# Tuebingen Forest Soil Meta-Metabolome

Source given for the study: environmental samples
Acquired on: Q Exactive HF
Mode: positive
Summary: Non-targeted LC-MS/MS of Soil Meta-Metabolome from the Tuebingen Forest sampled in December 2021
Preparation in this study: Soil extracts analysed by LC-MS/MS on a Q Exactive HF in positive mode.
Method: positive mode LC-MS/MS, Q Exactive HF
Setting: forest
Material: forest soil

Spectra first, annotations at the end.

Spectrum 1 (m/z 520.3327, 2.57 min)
major: [89.0602 [C4H9O2+]; 133.0860]
moderate: [74.0970; 87.0443 [C4H7O2+]; 90.0632; 177.1119 [C8H17O4+]; 217.9375]
minor: [134.0895; 136.0617; 303.3459]
Spectrum 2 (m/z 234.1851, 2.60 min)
major: [159.1169; 176.1434 [C12H18N+ (loss of C3H6O)]; 234.1852 [C15H24NO+ (precursor)]]
moderate: [93.0705 [C7H9+]; 107.0860 [C8H11+]; 108.0812 [C7H10N+]; 110.0965 [C7H12N+]; 119.0858 [C9H11+]; 136.0619; 161.1203; 164.1436 [C11H18N+ (loss of C4H6O)]; 177.1469]
minor: [57.0705 [C4H9+]; 71.0494 [C4H7O+]; 79.0546 [C6H7+]; 81.0702 [C6H9+]; 95.0858 [C7H11+]; 105.0700 [C8H9+]; 109.0648 [C7H9O+]; 109.1016 [C8H13+]; 121.1013; 122.0963 [C8H12N+]; 131.0856; 133.1011; 134.0962 [C9H12N+]; 135.1168; 147.1167; 157.1010; 177.0914; 178.1224 [C11H16NO+ (loss of C4H8)]; 178.1588 [C12H20N+ (loss of C3H4O)]; 179.1067; 183.9116; 213.9224; 216.1745 [C15H22N+ (loss of H2O)]; 219.1012]
Spectrum 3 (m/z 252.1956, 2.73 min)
major: [93.0702 [C7H9+]; 107.0859 [C8H11+]; 135.1168; 252.1958 [C15H26NO2+ (precursor)]]
moderate: [57.0706 [C4H9+]; 58.0658 [C3H8N+]; 60.0450 [C2H6NO+]; 69.0704 [C5H9+]; 79.0547 [C6H7+]; 81.0703 [C6H9+]; 83.0498 [C5H7O+]; 84.0814 [C5H10N+]; 95.0857 [C7H11+]; 99.0444 [C5H7O2+]; 104.1075 [C5H14NO+]; 105.0701 [C8H9+]; 109.0649 [C7H9O+]; 109.1012 [C8H13+]; 119.0855 [C9H11+]; 121.1013; 123.1170; 131.0856; 133.1012; 135.0807 [C9H11O+]; 136.0619; 136.1202; 147.1169; 155.0855; 157.1015; 175.1120 [C12H15O+ (loss of C3H11NO)]; 175.1476 [C13H19+ (loss of C2H7NO2)]; 192.1753 [C13H22N+ (loss of C2H4O2)]; 197.1340; 211.1485; 217.0285; 217.0538]
Spectrum 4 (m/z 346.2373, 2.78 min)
major: [58.0658 [C3H8N+]; 100.0761 [C5H10NO+]; 287.2003 [C19H27O2+ (loss of C2H5NO)]; 346.2374 [C21H32NO3+ (precursor)]]
moderate: [107.0858 [C8H11+]; 131.0856; 147.0804 [C10H11O+]; 167.1068 [C10H15O2+]; 173.1325; 229.1588 [C16H21O+]; 247.1691 [C16H23O2+ (loss of C5H9NO)]; 269.1899 [C19H25O+ (loss of C2H7NO2)]; 270.1934; 288.2028]
minor: [74.0971 [C4H12N+]; 85.0653 [C5H9O+]; 93.0703; 95.0859; 101.0795; 105.0701; 109.1014 [C8H13+]; 119.0857 [C9H11+]; 121.1013; 133.1013; 145.1011; 147.1165; 149.0963 [C10H13O+]; 159.1170; 161.0961; 171.1169; 185.1325; 187.1116 [C13H15O+]; 211.1487 [C16H19+]; 213.1273; 227.1794 [C17H23+]; 251.1792]
Spectrum 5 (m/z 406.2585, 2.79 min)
major: [74.0970; 211.1480 [C16H19+]; 229.1584 [C16H21O+]; 269.1892; 289.1795 [C18H25O3+]]
moderate: [58.0658; 59.0498 [C3H7O+]; 60.0451; 70.0659; 93.0704 [C7H9+]; 97.0652 [C6H9O+]; 100.0757; 107.0858 [C8H11+]; 109.0652 [C7H9O+]; 131.0856; 133.1012; 135.0804 [C9H11O+]; 136.0615; 145.1010; 147.0803 [C10H11O+]; 147.1167; 149.0965 [C10H13O+]; 155.0856 [C12H11+]; 169.1013 [C13H13+]; 171.1169; 173.0961 [C12H13O+]; 212.1512; 227.1426 [C16H19O+]; 230.1620; 231.1384 [C15H19O2+]; 251.1782; 270.1943; 271.1693 [C18H23O2+]; 285.1859 [C19H25O2+]; 290.1833; 311.1998]
Spectrum 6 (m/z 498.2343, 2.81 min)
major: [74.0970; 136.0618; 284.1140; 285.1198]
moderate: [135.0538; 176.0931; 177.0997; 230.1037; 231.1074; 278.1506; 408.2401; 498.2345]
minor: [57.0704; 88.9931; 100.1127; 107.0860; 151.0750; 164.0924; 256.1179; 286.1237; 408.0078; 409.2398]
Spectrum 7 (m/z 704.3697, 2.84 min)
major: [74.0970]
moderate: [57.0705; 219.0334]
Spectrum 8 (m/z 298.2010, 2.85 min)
major: [74.0970; 145.1012]
moderate: [57.0705 [C4H9+]; 81.0702 [C6H9+]; 83.0496 [C5H7O+]; 85.0650 [C5H9O+]; 93.0705 [C7H9+]; 95.0492 [C6H7O+]; 95.0860 [C7H11+]; 99.0442 [C5H7O2+]; 107.0858 [C8H11+]; 109.1010 [C8H13+]; 119.0854 [C9H11+]; 121.1012; 131.0852; 133.1011; 136.0617; 146.1047; 147.1167; 149.0956 [C10H13O+]; 155.0854 [C12H11+]; 157.1009; 159.1163; 169.1009 [C13H13+]; 171.1169; 187.1113 [C13H15O+]; 197.1323 [C15H17+]; 211.1473; 217.0730; 242.1738; 253.1944]
minor: [71.0496 [C4H7O+]; 79.0548 [C6H7+]; 123.0799 [C8H11O+]; 137.0961 [C9H13O+]; 147.0799 [C10H11O+]]

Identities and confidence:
1 (520.3327): The ion is C22H50NO12+. Class: Organooxygen compounds.
2 (234.1851): The ion is C15H24NO+.
3 (252.1956): The ion is C15H26NO2+.
4 (346.2373): The ion is C21H32NO3+.
5 (406.2585): The ion is C23H36NO5+.
6 (498.2343): Not annotated.
7 (704.3697): Not annotated.
8 (298.2010): The ion is C16H28NO4+.
